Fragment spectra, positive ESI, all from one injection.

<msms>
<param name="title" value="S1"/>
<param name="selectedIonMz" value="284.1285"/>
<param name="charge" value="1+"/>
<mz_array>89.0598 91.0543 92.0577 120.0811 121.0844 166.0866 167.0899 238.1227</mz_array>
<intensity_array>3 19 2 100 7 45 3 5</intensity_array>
<label>"" "C7H7+ benzyl/tropylium" "" "C8H10N+ phenylalanine immonium" "" "C9H12NO2+" "" "C16H16NO+"</label>
</msms>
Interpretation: C17H17NO3, [M+H]+, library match (level 2). SMILES c1ccccc1CC(=O)NC(Cc1ccccc1)C(=O)O. Belongs to Organic acids and derivatives / Carboxylic acids and derivatives. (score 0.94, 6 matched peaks). tR 3.9 min.

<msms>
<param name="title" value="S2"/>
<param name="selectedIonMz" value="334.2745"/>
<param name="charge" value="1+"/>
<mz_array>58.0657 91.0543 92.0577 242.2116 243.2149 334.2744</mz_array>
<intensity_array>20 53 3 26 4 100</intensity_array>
<label>"C3H8N+" "C7H7+" "" "C14H28NO2+" "" "C21H36NO2+ precursor"</label>
</msms>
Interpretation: C21H36NO2+; most likely C21H36NO2 as [M]+. No structure assigned. Likely class: Benzene and substituted derivatives. tR 3.8 min.
Structure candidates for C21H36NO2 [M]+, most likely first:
  C[N+](C)(CCCCCCCCCCCC(=O)O)Cc1ccccc1 (in silico) (20%)
  other (80%)

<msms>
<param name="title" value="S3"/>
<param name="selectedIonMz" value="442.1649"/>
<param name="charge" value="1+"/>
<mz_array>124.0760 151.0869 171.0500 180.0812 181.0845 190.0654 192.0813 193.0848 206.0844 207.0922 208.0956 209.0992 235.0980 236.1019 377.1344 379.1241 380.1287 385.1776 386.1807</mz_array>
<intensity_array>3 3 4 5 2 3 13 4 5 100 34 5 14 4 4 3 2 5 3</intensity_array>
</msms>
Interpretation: No annotation. tR 3.3 min.

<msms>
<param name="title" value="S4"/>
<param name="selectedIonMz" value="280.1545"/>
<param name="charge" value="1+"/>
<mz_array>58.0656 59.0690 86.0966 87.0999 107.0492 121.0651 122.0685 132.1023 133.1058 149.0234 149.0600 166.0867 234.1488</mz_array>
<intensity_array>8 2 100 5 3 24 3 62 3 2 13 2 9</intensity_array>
<label>"" "" "C5H12N+" "" "C7H7O+" "C8H9O+" "" "C6H14NO2+" "" "" "C9H9O2+" "" "C14H20NO2+"</label>
</msms>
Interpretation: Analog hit: FA 9:4 amide of leucine | [M+H]+ | delta +15.9949 | +O. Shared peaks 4, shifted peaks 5. Ion C15H22NO4+, neutral C15H21NO4. Suggests an extra oxygen (hydroxylated or oxidized form). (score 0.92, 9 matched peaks). tR 3.4 min.

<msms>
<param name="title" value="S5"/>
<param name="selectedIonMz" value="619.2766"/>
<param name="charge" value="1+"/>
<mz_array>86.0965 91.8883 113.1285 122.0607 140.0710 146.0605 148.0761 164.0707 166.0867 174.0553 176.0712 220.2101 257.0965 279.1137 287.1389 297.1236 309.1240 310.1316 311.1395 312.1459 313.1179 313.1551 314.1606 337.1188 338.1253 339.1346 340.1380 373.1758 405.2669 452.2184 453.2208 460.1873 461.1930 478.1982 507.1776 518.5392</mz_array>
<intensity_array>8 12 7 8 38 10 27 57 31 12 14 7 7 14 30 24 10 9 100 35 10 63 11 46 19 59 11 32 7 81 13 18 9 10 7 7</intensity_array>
<label>"C5H12N+" "" "" "C7H8NO+" "C7H10NO2+" "C9H8NO+" "C9H10NO+" "C9H10NO2+" "C9H12NO2+" "C10H8NO2+" "C10H10NO2+" "" "C19H13O+" "C17H15N2O2+" "C16H19N2O3+" "C17H17N2O3+" "C18H17N2O3+" "" "C18H19N2O3+" "" "C17H17N2O4+" "C18H21N2O3+" "" "C19H17N2O4+" "" "C19H19N2O4+" "" "C20H25N2O5+" "" "C25H30N3O5+" "" "C26H26N3O5+" "C23H29N2O8+" "C26H28N3O6+" "C27H27N2O8+" ""</label>
</msms>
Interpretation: C33H39N4O8+; most likely C33H38N4O8 as [M+H]+. No structure assigned. Likely class: Tetrapyrroles and derivatives. tR 3.3 min.
Structure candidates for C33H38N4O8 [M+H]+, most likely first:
  C=CC1=C(C)C(Cc2[nH]c(C3c4[nH]c(CC5NC(=O)C(C)=C5CCO)c(C)c4C(=O)C3C(=O)O)c(CCC(=O)O)c2C)NC1=O (in silico) (17%)
  other (83%)

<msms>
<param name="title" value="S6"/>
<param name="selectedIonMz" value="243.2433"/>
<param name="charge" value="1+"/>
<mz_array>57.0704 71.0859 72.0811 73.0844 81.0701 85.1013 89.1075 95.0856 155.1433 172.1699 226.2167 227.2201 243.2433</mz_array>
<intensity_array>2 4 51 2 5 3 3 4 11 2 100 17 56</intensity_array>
<label>"" "" "C4H10N+" "" "C6H9+" "" "" "" "C10H19O+" "" "C14H28NO+" "" "C14H31N2O+ precursor"</label>
</msms>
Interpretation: C14H31N2O+; most likely C14H30N2O as [M+H]+. No structure assigned. tR 3.6 min.
Structure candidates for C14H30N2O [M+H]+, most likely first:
  N-(4-aminobutyl)decanamide, CCCCCCCCCC(=O)NCCCCN (in silico) (12%)
  other (88%)

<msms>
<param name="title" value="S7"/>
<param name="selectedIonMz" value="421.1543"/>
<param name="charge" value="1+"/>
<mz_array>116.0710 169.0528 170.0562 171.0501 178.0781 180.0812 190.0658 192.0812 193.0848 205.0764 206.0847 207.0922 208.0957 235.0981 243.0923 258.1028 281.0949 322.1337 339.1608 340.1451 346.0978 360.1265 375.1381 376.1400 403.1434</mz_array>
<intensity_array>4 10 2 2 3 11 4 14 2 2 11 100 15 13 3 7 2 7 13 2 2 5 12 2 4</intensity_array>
<label>"" "C8H10ClN2+" "" "" "" "C13H10N+" "C14H8N+" "C14H10N+" "" "C14H9N2+" "C14H10N2+•" "C14H11N2+" "" "C14H11N4+" "C17H11N2+" "C17H12N3+" "" "" "C22H19N4+" "" "" "" "" "" "C22H20ClN6+"</label>
</msms>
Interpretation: [M+H]+ of Losartan Carboxaldehyde (C22H21ClN6O); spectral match. C(CCC)c1nc(Cl)c(C=O)n1Cc1ccc(-c2ccccc2-c2nn[nH]n2)cc1. Class: Organoheterocyclic compounds > Azoles. tR 3.6 min.

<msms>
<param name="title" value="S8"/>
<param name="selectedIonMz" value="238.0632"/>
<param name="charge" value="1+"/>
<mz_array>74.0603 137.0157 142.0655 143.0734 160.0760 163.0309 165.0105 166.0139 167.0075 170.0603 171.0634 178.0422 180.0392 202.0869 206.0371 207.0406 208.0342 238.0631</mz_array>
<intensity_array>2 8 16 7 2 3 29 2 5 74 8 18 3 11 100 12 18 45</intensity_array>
<label>"" "C8H6Cl+" "C10H8N+" "" "" "" "C9H6ClO+" "" "" "C11H8NO+" "" "C10H9ClN+" "" "C12H12NO2+" "C11H9ClNO+" "" "" "C12H13ClNO2+ precursor"</label>
</msms>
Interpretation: C12H13ClNO2+; most likely C12H12ClNO2 as [M+H]+. No structure assigned. tR 3.7 min.

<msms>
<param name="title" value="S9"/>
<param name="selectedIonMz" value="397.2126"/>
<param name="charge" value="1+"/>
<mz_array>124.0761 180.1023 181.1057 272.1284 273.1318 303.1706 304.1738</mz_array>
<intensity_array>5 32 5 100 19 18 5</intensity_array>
<label>"C7H10NO+" "C10H14NO2+" "" "C16H18NO3+" "" "C17H23N2O3+" ""</label>
</msms>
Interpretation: Ion formula C23H29N2O4+; adduct and structure open. tR 3.7 min.

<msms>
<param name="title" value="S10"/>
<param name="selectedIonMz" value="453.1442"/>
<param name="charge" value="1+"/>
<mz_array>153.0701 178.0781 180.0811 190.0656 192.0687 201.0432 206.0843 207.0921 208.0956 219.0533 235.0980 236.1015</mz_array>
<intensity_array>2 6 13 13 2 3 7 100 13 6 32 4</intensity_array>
<label>"" "" "C13H10N+" "C14H8N+" "" "" "" "C14H11N2+" "" "C8H12ClN2O3+" "C14H11N4+" ""</label>
</msms>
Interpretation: Ion formula C22H22ClN6O3+; adduct and structure open. tR 3.5 min.

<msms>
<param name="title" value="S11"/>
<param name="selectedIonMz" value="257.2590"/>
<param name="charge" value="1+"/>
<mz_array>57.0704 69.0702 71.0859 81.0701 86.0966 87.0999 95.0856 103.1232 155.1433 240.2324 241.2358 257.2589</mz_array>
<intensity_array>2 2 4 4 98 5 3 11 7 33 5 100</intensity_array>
<label>"C4H9+" "C5H9+" "C5H11+" "C6H9+" "C5H12N+" "" "C7H11+" "C5H15N2+" "C10H19O+" "C15H30NO+" "" "C15H33N2O+ precursor"</label>
</msms>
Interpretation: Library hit: C(CCCCN)NC(=O)CCCCCCCCC; C15H32N2O; [M+H]+. tR 3.7 min.

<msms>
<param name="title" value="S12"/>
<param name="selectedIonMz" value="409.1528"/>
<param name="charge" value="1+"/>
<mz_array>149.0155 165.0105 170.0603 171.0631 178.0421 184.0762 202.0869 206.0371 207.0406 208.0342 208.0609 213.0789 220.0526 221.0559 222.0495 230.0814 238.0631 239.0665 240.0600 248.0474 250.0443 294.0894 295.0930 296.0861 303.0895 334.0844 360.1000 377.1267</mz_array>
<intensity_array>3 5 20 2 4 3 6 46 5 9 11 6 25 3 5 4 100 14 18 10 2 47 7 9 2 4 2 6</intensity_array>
<label>"" "C9H6ClO+" "C11H8NO+" "" "C10H9ClN+" "" "C12H12NO2+" "C11H9ClNO+" "" "" "C10H10NO4+" "C10H14ClN2O+" "C12H11ClNO+" "" "" "" "C12H13ClNO2+" "" "" "C13H11ClNO2+" "" "C15H17ClNO3+" "" "" "" "" "" "C19H22ClN2O4+"</label>
</msms>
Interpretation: amlodipine, CCOC(=O)C1=C(COCCN)NC(C)=C(C(=O)OC)C1c1ccccc1Cl; C20H25ClN2O5, [M+H]+. No standard was run. tR 3.7 min.
Structure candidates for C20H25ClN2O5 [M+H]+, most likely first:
  amlodipine, CCOC(=O)C1=C(COCCN)NC(C)=C(C(=O)OC)C1c1ccccc1Cl (99%)
  other (1%)

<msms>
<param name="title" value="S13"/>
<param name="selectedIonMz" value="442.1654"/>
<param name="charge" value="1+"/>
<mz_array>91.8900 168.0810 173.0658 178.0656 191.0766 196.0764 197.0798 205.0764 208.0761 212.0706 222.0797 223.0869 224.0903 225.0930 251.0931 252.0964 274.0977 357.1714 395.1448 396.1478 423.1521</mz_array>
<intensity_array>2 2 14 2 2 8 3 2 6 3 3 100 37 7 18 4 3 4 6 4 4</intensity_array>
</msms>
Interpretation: No annotation. tR 3.6 min.

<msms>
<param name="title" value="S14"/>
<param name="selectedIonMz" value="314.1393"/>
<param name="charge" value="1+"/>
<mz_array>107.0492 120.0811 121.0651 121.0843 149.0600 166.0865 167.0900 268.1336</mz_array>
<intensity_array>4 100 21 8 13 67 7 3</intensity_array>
<label>"C7H7O+" "C8H10N+" "C8H9O+" "" "C9H9O2+" "C9H12NO2+" "" "C17H18NO2+"</label>
</msms>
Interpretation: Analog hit: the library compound | O=C(CCc1ccccc1)NC(Cc1ccccc1)C(=O)O | [M+H]+ | delta +15.9949 | +O. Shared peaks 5, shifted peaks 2. Ion C18H20NO4+, neutral C18H19NO4. Reads as an extra oxygen (hydroxylated or oxidized form). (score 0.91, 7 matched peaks). tR 3.5 min.

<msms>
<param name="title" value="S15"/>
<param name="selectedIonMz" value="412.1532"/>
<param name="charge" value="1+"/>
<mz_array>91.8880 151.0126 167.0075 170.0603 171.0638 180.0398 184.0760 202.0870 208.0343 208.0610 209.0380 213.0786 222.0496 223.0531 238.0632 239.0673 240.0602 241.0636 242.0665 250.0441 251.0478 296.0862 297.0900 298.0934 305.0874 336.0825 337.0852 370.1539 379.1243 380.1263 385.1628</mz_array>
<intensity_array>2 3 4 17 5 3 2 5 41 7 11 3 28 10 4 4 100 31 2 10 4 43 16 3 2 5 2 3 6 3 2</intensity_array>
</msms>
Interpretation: Unknown. tR 3.7 min.

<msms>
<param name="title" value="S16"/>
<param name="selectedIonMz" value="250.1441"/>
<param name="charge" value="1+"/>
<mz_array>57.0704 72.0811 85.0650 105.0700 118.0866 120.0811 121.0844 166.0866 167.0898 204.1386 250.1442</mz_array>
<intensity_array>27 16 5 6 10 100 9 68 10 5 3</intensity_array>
<label>"C4H9+" "C4H10N+" "C5H9O+" "C8H9+" "C5H12NO2+" "C8H10N+" "" "C9H12NO2+" "" "C13H18NO+" "C14H20NO3+ precursor"</label>
</msms>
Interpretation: Ion formula C14H20NO3+; adduct and structure open. Likely class: Carboxylic acids and derivatives. tR 3.6 min.

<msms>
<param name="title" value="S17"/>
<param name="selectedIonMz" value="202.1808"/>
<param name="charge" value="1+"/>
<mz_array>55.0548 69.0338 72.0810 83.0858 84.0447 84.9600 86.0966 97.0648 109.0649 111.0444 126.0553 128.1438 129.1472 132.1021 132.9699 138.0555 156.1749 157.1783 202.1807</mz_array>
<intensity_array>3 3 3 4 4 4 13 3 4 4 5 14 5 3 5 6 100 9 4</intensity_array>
<label>"" "" "" "C6H11+" "C4H6NO+" "" "C5H12N+" "" "" "" "" "C8H18N+" "" "" "" "" "C10H22N+" "" "C11H24NO2+ precursor"</label>
</msms>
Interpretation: C11H24NO2+; most likely C11H23NO2 as [M+H]+. No structure assigned. Likely class: Carboxylic acids and derivatives. tR 3.5 min.

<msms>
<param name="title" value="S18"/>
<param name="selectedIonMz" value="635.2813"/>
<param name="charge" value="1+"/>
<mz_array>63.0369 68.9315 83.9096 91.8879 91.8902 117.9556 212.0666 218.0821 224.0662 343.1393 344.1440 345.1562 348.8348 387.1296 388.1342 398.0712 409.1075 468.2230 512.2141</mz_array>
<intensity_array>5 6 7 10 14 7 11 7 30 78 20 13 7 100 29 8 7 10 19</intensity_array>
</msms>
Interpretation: Unassigned. tR 3.4 min.

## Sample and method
Organism: Homo sapiens
Acquired on: Q Exactive
Preparation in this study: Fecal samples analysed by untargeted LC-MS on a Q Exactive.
Material: feces
Clinical group: inflammatory bowel disease
Study: IBD Stool Samples Metabolomics
